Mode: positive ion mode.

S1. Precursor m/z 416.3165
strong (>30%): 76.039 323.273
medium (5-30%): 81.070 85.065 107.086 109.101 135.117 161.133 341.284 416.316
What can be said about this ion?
Ion formula C26H42NO3+; adduct and structure open. tR 5.0 min.
Annotated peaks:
  76.039: C2H6NO2+
  81.070: C6H9+
  85.065: C5H9O+
  107.086: C8H11+
  109.101: C8H13+
  135.117: C10H15+
  161.133: C12H17+
  323.273: C24H35+ (loss of C2H7NO3)
  341.284: C24H37O+ (loss of C2H5NO2)
  416.316: C26H42NO3+ (precursor)

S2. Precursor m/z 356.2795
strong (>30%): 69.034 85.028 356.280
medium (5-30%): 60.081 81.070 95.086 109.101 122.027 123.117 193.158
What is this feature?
Fragments are those of a acylcarnitine. Mass fits CAR 13:1, C20H37NO4, as [M+H]+. tR 5.1 min.
Annotated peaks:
  60.081: C3H10N+
  69.034: C4H5O+
  81.070: C6H9+
  85.028: C4H5O2+
  95.086: C7H11+
  109.101: C8H13+
  123.117: C9H15+
  193.158: C13H21O+
  356.280: C20H38NO4+ (precursor)

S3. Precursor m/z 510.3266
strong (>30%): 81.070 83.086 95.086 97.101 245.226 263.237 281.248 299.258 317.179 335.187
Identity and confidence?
Ion C24H48NO10+, likely [M+NH4]+ of C24H44O10; structure open. tR 5.1 min.
Annotated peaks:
  81.070: C6H9+
  83.086: C6H11+
  95.086: C7H11+
  97.101: C7H13+
  245.226: C18H29+
  263.237: C18H31O+
  281.248: C18H33O2+
  299.258: C18H35O3+

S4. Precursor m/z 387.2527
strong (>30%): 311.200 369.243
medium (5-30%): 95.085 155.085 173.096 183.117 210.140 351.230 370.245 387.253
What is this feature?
Ion formula C24H35O4+; adduct and structure open. Likely class: Steroids and steroid derivatives. tR 5.1 min.
Annotated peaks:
  95.085: C7H11+
  155.085: C12H11+
  173.096: C12H13O+
  183.117: C14H15+
  210.140: C16H18+•
  311.200: C21H27O2+ (loss of C3H8O2)
  351.230: C24H31O2+ (loss of 2 H2O)
  369.243: C24H33O3+ (loss of H2O)
  387.253: C24H35O4+ (precursor)

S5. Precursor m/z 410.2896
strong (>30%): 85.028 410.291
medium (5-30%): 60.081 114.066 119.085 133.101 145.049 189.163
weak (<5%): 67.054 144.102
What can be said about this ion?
Fragments are those of a acylcarnitine. Mass fits CAR 16:3;O, C23H39NO5, as [M+H]+. tR 5.1 min.
Annotated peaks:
  60.081: C3H10N+
  67.054: C5H7+
  85.028: C4H5O2+
  119.085: C9H11+
  133.101: C10H13+
  144.102: C7H14NO2+
  145.049: C6H9O4+
  189.163: C14H21+
  410.291: C23H40NO5+ (precursor)

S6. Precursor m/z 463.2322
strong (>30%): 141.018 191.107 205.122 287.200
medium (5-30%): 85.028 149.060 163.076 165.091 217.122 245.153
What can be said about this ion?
Ion formula C25H35O8+; adduct and structure open. tR 5.2 min.
Annotated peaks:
  85.028: C4H5O2+
  141.018: C6H5O4+
  149.060: C9H9O2+
  163.076: C10H11O2+
  165.091: C10H13O2+
  191.107: C12H15O2+
  205.122: C13H17O2+
  217.122: C14H17O2+
  245.153: C16H21O2+
  287.200: C19H27O2+

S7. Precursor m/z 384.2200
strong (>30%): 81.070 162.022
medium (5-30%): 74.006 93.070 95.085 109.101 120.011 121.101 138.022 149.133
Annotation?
Ion C20H34NO4S+, likely [M+H]+ of C20H33NO4S; structure open. tR 5.5 min.
Annotated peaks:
  74.006: C2H4NS+
  81.070: C6H9+
  93.070: C7H9+
  95.085: C7H11+
  109.101: C8H13+
  120.011: C3H6NO2S+
  121.101: C9H13+
  138.022: C3H8NO3S+
  149.133: C11H17+
  162.022: C5H8NO3S+

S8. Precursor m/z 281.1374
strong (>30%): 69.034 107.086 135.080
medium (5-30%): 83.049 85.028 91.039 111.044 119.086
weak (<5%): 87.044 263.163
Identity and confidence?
Ion formula C15H21O5+; adduct and structure open. tR 5.5 min.
Ranked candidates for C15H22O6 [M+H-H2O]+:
  Cc1ccc(C2OC(CO)C(O)C(C(O)CO)O2)cc1C: 0.27
  Cc1ccc(C2OCC(O)C(C(O)C(O)CO)O2)cc1C: 0.09
  Cc1ccc(C2OCC(O)C(C(O)C(O)CO)O2)c(C)c1: 0.07
  none of these: 0.57
Annotated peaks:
  69.034: C4H5O+
  83.049: C5H7O+
  85.028: C4H5O2+
  87.044: C4H7O2+
  91.039: C3H7O3+
  107.086: C8H11+
  111.044: C6H7O2+
  119.086: C9H11+
  135.080: C9H11O+

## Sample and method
Species: Homo sapiens
MS platform: Q Exactive
Material: urine
Clinical group: no diabetes, overweight
Method: C18 RP-UHPLC, positive mode, Q Exactive
Title: IIN - Seed Urine Data
Keywords: Urine, Diabetes, Human
